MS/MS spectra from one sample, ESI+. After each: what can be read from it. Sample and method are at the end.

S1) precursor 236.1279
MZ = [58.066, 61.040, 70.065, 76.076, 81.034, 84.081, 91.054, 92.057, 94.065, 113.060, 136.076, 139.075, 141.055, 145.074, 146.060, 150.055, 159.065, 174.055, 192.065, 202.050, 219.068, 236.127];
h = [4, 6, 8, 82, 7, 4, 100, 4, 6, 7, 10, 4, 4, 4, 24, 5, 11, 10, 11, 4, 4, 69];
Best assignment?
The ion is C13H18NO3+. It comes off at 28 s.
Assigned peaks: 58.066 C3H8N+ | 70.065 C4H8N+ | 76.076 C3H10NO+ | 81.034 C5H5O+ | 91.054 C7H7+ | 94.065 C6H8N+ | 113.060 C6H9O2+ | 136.076 C8H10NO+ | 141.055 C7H9O3+ (C6H9N lost) | 146.060 C9H8NO+ (C4H10O2 lost) | 150.055 C8H8NO2+ (C5H10O lost) | 174.055 C10H8NO2+ (C3H10O lost) | 192.065 C10H10NO3+ (C3H8 lost) | 236.127 C13H18NO3+ (precursor)

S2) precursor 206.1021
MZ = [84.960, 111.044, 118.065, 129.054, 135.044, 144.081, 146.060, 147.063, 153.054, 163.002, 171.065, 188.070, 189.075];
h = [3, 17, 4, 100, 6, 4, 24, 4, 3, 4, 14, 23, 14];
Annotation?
C8H16NO5+; most likely C8H12O5 as [M+NH4]+. No structure assigned. It comes off at 46 s.
Assigned peaks: 111.044 C6H7O2+ (C2H9NO3 lost) | 129.054 C6H9O3+ (C2H7NO2 lost) | 135.044 C8H7O2+ (H9NO3 lost) | 171.065 C8H11O4+ (H2O + NH3 lost) | 189.075 C8H13O5+ (NH3 lost)
Ranked candidates for C8H12O5 [M+NH4]+: 2-[(2S,5R)-5-(carboxymethyl)oxolan-2-yl]acetic acid, O=C(O)CC1CCC(CC(=O)O)O1, p=0.28 | other, p=0.72

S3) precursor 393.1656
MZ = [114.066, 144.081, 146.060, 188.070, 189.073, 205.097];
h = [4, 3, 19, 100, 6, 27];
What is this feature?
No confident match or formula. It comes off at 50 s.

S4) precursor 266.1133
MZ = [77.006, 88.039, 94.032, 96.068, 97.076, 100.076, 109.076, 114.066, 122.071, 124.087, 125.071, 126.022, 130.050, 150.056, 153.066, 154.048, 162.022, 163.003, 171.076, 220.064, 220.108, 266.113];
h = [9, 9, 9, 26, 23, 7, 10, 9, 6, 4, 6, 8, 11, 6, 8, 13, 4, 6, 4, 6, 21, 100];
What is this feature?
C12H16N3O4+; most likely C12H15N3O4 as [M+H]+. No structure assigned. Class: Carboxylic acids and derivatives. It comes off at 24 s.
Assigned peaks: 88.039 C3H6NO2+ | 97.076 C5H9N2+ | 100.076 C5H10NO+ | 109.076 C6H9N2+ | 114.066 C4H8N3O+ | 122.071 C6H8N3+ | 124.087 C6H10N3+ | 125.071 C6H9N2O+ | 130.050 C5H8NO3+ | 153.066 C7H9N2O2+ | 171.076 C7H11N2O3+ (C5H5NO lost) | 220.108 C11H14N3O2+ (CH2O2 lost) | 266.113 C12H16N3O4+ (precursor)

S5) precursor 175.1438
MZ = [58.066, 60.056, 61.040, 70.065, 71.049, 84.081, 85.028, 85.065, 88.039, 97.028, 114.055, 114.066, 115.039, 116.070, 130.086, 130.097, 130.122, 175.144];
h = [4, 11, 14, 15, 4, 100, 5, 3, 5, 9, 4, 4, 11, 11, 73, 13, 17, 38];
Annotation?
C8H19N2O2+; most likely C8H18N2O2 as [M+H]+. No structure assigned. Class: Carboxylic acids and derivatives. It comes off at 18 s.
Assigned peaks: 70.065 C4H8N+ | 71.049 C4H7O+ | 84.081 C5H10N+ (C3H9NO2 lost) | 85.028 C4H5O2+ (C4H14N2 lost) | 88.039 C3H6NO2+ (C5H13N lost) | 116.070 C5H10NO2+ (C3H9N lost) | 130.086 C6H12NO2+ (C2H7N lost) | 130.122 C7H16NO+ (CH3NO lost) | 175.144 C8H19N2O2+ (precursor)

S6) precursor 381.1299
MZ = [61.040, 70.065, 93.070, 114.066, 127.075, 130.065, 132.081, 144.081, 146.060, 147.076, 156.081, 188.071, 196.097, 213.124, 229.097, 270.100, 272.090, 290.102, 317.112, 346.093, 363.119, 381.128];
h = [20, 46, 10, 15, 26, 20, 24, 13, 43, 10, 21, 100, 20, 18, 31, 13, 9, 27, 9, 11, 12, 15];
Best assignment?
C17H21N2O8+; most likely C17H20N2O8 as [M+H]+. No structure assigned. It comes off at 44 s.
Assigned peaks: 70.065 C4H8N+ | 93.070 C7H9+ | 127.075 C7H11O2+ | 130.065 C9H8N+ | 132.081 C9H10N+ | 144.081 C10H10N+ | 146.060 C9H8NO+ | 147.076 C5H11N2O3+ | 156.081 C11H10N+ | 188.071 C11H10NO2+ | 196.097 C10H14NO3+ | 213.124 C10H17N2O3+ | 229.097 C13H13N2O2+ | 270.100 C15H14N2O3+• | 272.090 C15H14NO4+ | 290.102 C15H16NO5+ (C2H5NO3 lost) | 317.112 C16H17N2O5+ (CH2O2 + H2O lost) | 346.093 C17H16NO7+ (H2O + NH3 lost) | 363.119 C17H19N2O7+ (H2O lost) | 381.128 C17H21N2O8+ (precursor)
Ranked candidates for C17H20N2O8 [M+H]+: O=C(O)C(Cc1c[nH]c2ccccc12)NC(=O)C1OC(O)C(O)C(O)C1O (in silico), p=0.06 | NC(Cc1cn(C2OC(C(=O)O)C(O)C(O)C2O)c2ccccc12)C(=O)O (in silico), p=0.04 | other, p=0.90

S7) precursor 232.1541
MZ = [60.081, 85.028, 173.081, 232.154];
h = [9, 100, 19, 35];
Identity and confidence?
CAR 4:0, C11H22NO4, [M]+ (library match). (acylcarnitine). It comes off at 32 s.
Assigned peaks: 60.081 C3H10N+ | 85.028 C4H5O2+ | 173.081 C8H13O4+ (C3H9N lost) | 232.154 C11H22NO4+ (precursor)

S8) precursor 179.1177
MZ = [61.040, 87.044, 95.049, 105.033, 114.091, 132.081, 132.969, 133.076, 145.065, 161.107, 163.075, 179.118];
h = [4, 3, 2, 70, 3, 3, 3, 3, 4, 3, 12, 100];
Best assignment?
The ion is C10H15N2O+. Class: Benzene and substituted derivatives. It comes off at 27 s.
Assigned peaks: 105.033 C7H5O+ (C3H10N2 lost) | 114.091 C6H12NO+ (C4H3N lost) | 133.076 C8H9N2+ (C2H6O lost) | 161.107 C10H13N2+ (H2O lost) | 179.118 C10H15N2O+ (precursor)

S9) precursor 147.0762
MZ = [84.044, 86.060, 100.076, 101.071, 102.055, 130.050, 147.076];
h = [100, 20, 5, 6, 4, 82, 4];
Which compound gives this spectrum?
Best structure, with high confidence: Glutamine, NC(=O)CCC(N)C(=O)O (C5H10N2O3, [M+H]+). Class: Carboxylic acids and derivatives. It comes off at 90 s.
Assigned peaks: 84.044 C4H6NO+ (CH5NO2 lost) | 86.060 C4H8NO+ (CH3NO2 lost) | 101.071 C4H9N2O+ (CH2O2 lost) | 102.055 C4H8NO2+ (CH3NO lost) | 130.050 C5H8NO3+ (NH3 lost) | 147.076 C5H11N2O3+ (precursor)
Ranked candidates for C5H10N2O3 [M+H]+: Glutamine, NC(=O)CCC(N)C(=O)O, p=0.90 | other, p=0.10

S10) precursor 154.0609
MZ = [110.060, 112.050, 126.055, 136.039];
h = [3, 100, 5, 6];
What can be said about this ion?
C6H8N3O2+; most likely C6H7N3O2 as [M+H]+. No structure assigned. It comes off at 29 s.
Assigned peaks: 112.050 C4H6N3O+ (C2H2O lost)
Ranked candidates for C6H7N3O2 [M+H]+: N-(2-oxo-1H-pyrimidin-6-yl)acetamide, CC(=O)Nc1ccnc(=O)[nH]1, p=0.48 | other, p=0.52

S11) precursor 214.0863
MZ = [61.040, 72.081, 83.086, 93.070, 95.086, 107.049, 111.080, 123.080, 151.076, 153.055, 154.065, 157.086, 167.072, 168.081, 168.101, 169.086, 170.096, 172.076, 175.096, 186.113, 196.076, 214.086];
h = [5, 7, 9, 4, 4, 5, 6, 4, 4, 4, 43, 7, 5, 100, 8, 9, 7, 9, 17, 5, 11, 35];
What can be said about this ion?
The ion is C13H12NO2+. It comes off at 111 s.
Assigned peaks: 107.049 C7H7O+ | 154.065 C11H8N+ (C2H4O2 lost) | 168.081 C12H10N+ (CH2O2 lost) | 170.096 C12H12N+ (CO2 lost) | 172.076 C11H10NO+ (C2H2O lost) | 196.076 C13H10NO+ (H2O lost) | 214.086 C13H12NO2+ (precursor)

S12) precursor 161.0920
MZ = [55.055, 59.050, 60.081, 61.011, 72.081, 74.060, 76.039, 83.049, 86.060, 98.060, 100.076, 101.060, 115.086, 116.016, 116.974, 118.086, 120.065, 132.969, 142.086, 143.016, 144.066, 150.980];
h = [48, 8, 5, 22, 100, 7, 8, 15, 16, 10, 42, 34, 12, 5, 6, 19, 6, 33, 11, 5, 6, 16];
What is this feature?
C6H13N2O3+; most likely C6H12N2O3 as [M+H]+. No structure assigned. It comes off at 40 s.
Assigned peaks: 55.055 C4H7+ | 59.050 C3H7O+ | 60.081 C3H10N+ | 72.081 C4H10N+ (C2H3NO3 lost) | 74.060 C3H8NO+ (C3H5NO2 lost) | 76.039 C2H6NO2+ (C4H7NO lost) | 83.049 C5H7O+ (CH6N2O2 lost) | 86.060 C4H8NO+ (C2H5NO2 lost) | 98.060 C5H8NO+ (CH5NO2 lost) | 100.076 C5H10NO+ (CH3NO2 lost) | 101.060 C5H9O2+ (CH4N2O lost) | 115.086 C5H11N2O+ (CH2O2 lost) | 118.086 C5H12NO2+ (HNCO lost) | 120.065 C4H10NO3+ (C2H3N lost) | 144.066 C6H10NO3+ (NH3 lost)
Ranked candidates for C6H12N2O3 [M+H]+: N-carbamoyl-valine, CC(C)C(NC(N)=O)C(=O)O, p=0.35 | other, p=0.65

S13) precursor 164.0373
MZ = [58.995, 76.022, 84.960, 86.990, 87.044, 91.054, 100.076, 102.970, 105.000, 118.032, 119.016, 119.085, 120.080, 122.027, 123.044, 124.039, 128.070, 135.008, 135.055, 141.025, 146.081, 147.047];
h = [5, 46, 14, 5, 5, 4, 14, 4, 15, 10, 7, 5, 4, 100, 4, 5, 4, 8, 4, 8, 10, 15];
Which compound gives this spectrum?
Tentative: N-acetyl-l-cysteine (C5H9NO3S, [M+H]+), C(C)(=O)NC(CS)C(=O)O, or a close isomer. (Carboxylic acids and derivatives). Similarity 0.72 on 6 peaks. It comes off at 47 s.
Assigned peaks: 58.995 C2H3S+ | 76.022 C2H6NS+ (C3H4O3 lost) | 86.990 C3H3OS+ (C2H7NO2 lost) | 105.000 C3H5O2S+ (C2H5NO lost) | 118.032 C4H8NOS+ (CH2O2 lost) | 122.027 C3H8NO2S+ (C2H2O lost)

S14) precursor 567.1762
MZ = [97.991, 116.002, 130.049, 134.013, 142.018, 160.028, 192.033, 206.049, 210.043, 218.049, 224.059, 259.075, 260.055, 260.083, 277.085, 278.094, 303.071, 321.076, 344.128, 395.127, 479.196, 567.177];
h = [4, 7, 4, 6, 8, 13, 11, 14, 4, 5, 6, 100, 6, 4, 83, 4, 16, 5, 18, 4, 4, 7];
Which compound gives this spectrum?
Unassigned. It comes off at 86 s.

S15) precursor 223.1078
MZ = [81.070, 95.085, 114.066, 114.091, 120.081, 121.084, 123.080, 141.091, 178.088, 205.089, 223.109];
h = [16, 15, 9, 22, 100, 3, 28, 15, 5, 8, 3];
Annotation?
C11H15N2O3+; most likely C11H14N2O3 as [M+H]+. No structure assigned. Class: Carboxylic acids and derivatives. It comes off at 34 s.
Assigned peaks: 81.070 C6H9+ | 95.085 C7H11+ | 114.091 C6H12NO+ | 120.081 C8H10N+ | 123.080 C8H11O+ | 141.091 C8H13O2+ (C3H2N2O lost) | 223.109 C11H15N2O3+ (precursor)

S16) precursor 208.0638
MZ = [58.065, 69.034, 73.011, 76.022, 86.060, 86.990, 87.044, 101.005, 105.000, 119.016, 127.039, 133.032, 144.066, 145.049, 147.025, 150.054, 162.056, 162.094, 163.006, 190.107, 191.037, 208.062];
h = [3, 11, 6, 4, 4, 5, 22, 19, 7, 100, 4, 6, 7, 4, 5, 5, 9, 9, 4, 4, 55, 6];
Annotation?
The ion is C7H14NO4S+. Class: Carboxylic acids and derivatives. It comes off at 22 s.
Assigned peaks: 69.034 C4H5O+ | 73.011 C3H5S+ | 86.990 C3H3OS+ | 87.044 C4H7O2+ | 101.005 C4H5OS+ | 105.000 C3H5O2S+ | 119.016 C4H7O2S+ (C3H7NO2 lost) | 133.032 C5H9O2S+ (C2H5NO2 lost) | 144.066 C6H10NO3+ (CH4OS lost) | 163.006 C5H7O4S+ (C2H7N lost) | 191.037 C7H11O4S+ (NH3 lost) | 208.062 C7H14NO4S+ (precursor)

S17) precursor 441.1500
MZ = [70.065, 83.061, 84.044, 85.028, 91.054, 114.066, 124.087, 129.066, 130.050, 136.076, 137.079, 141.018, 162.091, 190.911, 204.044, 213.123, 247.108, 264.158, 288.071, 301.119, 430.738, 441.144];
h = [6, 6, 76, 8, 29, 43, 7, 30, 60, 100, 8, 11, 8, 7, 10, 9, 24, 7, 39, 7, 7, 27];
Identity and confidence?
C19H25N2O10+; most likely C19H24N2O10 as [M+H]+. No structure assigned. Class: Carboxylic acids and derivatives. It comes off at 72 s.
Assigned peaks: 70.065 C4H8N+ | 83.061 C4H7N2+ | 84.044 C4H6NO+ | 85.028 C4H5O2+ | 91.054 C7H7+ | 129.066 C5H9N2O2+ | 130.050 C5H8NO3+ | 136.076 C8H10NO+ | 141.018 C6H5O4+ | 162.091 C10H12NO+ | 213.123 C10H17N2O3+ | 247.108 C13H15N2O3+ | 288.071 C11H14NO8+ | 301.119 C16H17N2O4+
Ranked candidates for C19H24N2O10 [M+H]+: NC(=O)CCC(NC(=O)Cc1ccccc1)C(=O)OC1OC(C(=O)O)C(O)C(O)C1O (in silico), p=0.10 | other, p=0.90

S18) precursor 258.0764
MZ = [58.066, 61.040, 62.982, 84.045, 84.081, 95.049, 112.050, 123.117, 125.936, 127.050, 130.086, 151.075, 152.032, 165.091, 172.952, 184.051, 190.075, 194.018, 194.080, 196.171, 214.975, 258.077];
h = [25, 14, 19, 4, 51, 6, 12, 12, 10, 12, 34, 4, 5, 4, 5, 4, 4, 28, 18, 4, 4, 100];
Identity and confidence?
C9H17NNaO4S+; most likely C9H17NO4S as [M+Na]+. No structure assigned. Class: Carboxylic acids and derivatives. This ion alone may not settle the call. It comes off at 59 s.
Assigned peaks: 58.066 C3H8N+ | 84.045 C4H6NO+ | 84.081 C5H10N+ | 95.049 C6H7O+ | 123.117 C9H15+ | 130.086 C6H12NO2+ | 151.075 C9H11O2+ | 152.032 C5H7NNaO3+ | 258.077 C9H17NNaO4S+ (precursor)

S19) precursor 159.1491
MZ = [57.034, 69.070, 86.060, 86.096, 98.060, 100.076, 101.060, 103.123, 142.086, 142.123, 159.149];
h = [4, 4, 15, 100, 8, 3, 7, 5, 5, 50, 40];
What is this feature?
C3:0 Cadaverine, C8H18N2O, [M+H]+, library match (level 2). SMILES CCC(=O)NCCCCCN. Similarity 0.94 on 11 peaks. It comes off at 21 s.
Assigned peaks: 57.034 C3H5O+ | 69.070 C5H9+ (C3H10N2O lost) | 86.060 C4H8NO+ (C4H11N lost) | 86.096 C5H12N+ (C3H7NO lost) | 103.123 C5H15N2+ (C3H4O lost) | 142.123 C8H16NO+ (NH3 lost) | 159.149 C8H19N2O+ (precursor)

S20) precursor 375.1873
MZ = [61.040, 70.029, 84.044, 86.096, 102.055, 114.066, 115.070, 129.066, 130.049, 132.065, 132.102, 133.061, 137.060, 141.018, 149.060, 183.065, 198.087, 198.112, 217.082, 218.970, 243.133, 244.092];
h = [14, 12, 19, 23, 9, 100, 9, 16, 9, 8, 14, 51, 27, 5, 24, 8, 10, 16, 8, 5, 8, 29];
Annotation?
C15H27N4O7+; most likely C15H26N4O7 as [M+H]+. No structure assigned. It comes off at 44 s.
Assigned peaks: 70.029 C3H4NO+ | 84.044 C4H6NO+ | 86.096 C5H12N+ | 102.055 C4H8NO2+ | 114.066 C4H8N3O+ | 129.066 C5H9N2O2+ | 130.049 C5H8NO3+ | 132.065 C5H10NO3+ | 132.102 C6H14NO2+ | 133.061 C4H9N2O3+ | 137.060 C8H9O2+ | 141.018 C6H5O4+ | 149.060 C9H9O2+ | 183.065 C9H11O4+ | 198.087 C8H12N3O3+ | 198.112 C10H16NO3+ | 217.082 C8H13N2O5+ | 243.133 C11H19N2O4+ | 244.092 C9H14N3O5+

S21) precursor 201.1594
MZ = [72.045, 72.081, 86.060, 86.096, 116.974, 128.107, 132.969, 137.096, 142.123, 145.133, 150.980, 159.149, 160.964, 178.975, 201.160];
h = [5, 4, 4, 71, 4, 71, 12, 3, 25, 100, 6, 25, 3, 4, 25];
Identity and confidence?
C10H20N2O2, [M+H]+, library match (level 2). SMILES CCC(=O)NCCCCCNC(C)=O. It comes off at 71 s.
Assigned peaks: 72.045 C3H6NO+ | 72.081 C4H10N+ | 86.060 C4H8NO+ | 86.096 C5H12N+ | 128.107 C7H14NO+ (C3H7NO lost) | 142.123 C8H16NO+ (C2H5NO lost) | 145.133 C7H17N2O+ (C3H4O lost) | 159.149 C8H19N2O+ (C2H2O lost) | 201.160 C10H21N2O2+ (precursor)

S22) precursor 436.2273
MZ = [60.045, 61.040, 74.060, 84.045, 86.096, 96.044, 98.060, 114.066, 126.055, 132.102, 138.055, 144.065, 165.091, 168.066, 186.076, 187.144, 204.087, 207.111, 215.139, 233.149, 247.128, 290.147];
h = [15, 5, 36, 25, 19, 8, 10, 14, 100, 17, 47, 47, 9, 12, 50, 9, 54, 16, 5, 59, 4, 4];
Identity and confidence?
C18H34N3O9+; most likely C18H33N3O9 as [M+H]+. No structure assigned. Class: Organooxygen compounds. It comes off at 41 s.
Assigned peaks: 60.045 C2H6NO+ | 74.060 C3H8NO+ | 84.045 C4H6NO+ | 86.096 C5H12N+ | 96.044 C5H6NO+ | 98.060 C5H8NO+ | 114.066 C4H8N3O+ | 126.055 C6H8NO2+ | 132.102 C6H14NO2+ | 138.055 C7H8NO2+ | 144.065 C6H10NO3+ | 165.091 C10H13O2+ | 168.066 C8H10NO3+ | 186.076 C8H12NO4+ | 187.144 C9H19N2O2+ | 204.087 C8H14NO5+ | 215.139 C10H19N2O3+ | 233.149 C10H21N2O4+ | 247.128 C10H19N2O5+
Ranked candidates for C18H33N3O9 [M+H]+: CC(=O)NC1C(OC(C)C(N)C(=O)NC(CC(C)C)C(=O)O)OC(CO)C(O)C1O (in silico), p=0.10 | CCC(C)C(NC(=O)C(N)C(C)OC1OC(CO)C(O)C(O)C1NC(C)=O)C(=O)O (in silico), p=0.06 | other, p=0.84

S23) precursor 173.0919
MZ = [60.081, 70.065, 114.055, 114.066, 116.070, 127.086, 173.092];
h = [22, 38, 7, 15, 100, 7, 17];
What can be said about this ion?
C7H13N2O3+; most likely C7H12N2O3 as [M+H]+. No structure assigned. Class: Carboxylic acids and derivatives. It comes off at 19 s.
Assigned peaks: 60.081 C3H10N+ | 70.065 C4H8N+ | 114.055 C5H8NO2+ (C2H5NO lost) | 116.070 C5H10NO2+ (C2H3NO lost) | 127.086 C6H11N2O+ (CH2O2 lost) | 173.092 C7H13N2O3+ (precursor)
Ranked candidates for C7H12N2O3 [M+H]+: Glycyl-L-proline, NCC(=O)N1CCCC1C(=O)O, p=0.46 | other, p=0.54

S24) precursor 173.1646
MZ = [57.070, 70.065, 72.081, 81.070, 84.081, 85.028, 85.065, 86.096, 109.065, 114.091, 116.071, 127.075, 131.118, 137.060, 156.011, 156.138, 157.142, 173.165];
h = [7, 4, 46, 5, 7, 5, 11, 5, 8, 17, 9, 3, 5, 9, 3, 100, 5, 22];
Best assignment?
C9H21N2O+; most likely C9H20N2O as [M+H]+. No structure assigned. Class: Carboximidic acids and derivatives. It comes off at 37 s.
Assigned peaks: 57.070 C4H9+ | 72.081 C4H10N+ | 81.070 C6H9+ (C3H12N2O lost) | 84.081 C5H10N+ (C4H11NO lost) | 85.065 C5H9O+ (C4H12N2 lost) | 86.096 C5H12N+ (C4H9NO lost) | 114.091 C6H12NO+ (C3H9N lost) | 131.118 C6H15N2O+ (C3H6 lost) | 156.138 C9H18NO+ (NH3 lost) | 173.165 C9H21N2O+ (precursor)

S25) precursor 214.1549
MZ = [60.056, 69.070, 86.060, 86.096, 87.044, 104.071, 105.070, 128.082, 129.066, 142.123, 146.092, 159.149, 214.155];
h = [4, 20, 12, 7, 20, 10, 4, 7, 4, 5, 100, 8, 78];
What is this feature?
C10H20N3O2+; most likely C10H19N3O2 as [M+H]+. No structure assigned. It comes off at 123 s.
Assigned peaks: 69.070 C5H9+ | 86.060 C4H8NO+ | 86.096 C5H12N+ | 87.044 C4H7O2+ | 104.071 C4H10NO2+ | 128.082 C5H10N3O+ (C5H10O lost) | 142.123 C8H16NO+ (C2H4N2O lost) | 146.092 C5H12N3O2+ (C5H8 lost) | 159.149 C8H19N2O+ (C2HNO lost) | 214.155 C10H20N3O2+ (precursor)
Ranked candidates for C10H19N3O2 [M+H]+: CC(C)=CCNC(N)=NCCCC(=O)O, p=0.21 | N-(3-carboxypropyl)-N-(3-methyl-2-butenyl) guanidine, CC(C)=CCN(CCCC(=O)O)C(=N)N, p=0.10 | CC(C)=CCOC(=O)CCCN=C(N)N (in silico), p=0.06 | other, p=0.63

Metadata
Sample origin: Homo sapiens
Instrument: Q Exactive
Material: urine
Method: C18 RP-UHPLC, positive mode, Q Exactive
Project: IIN - Seed Urine Data
MassIVE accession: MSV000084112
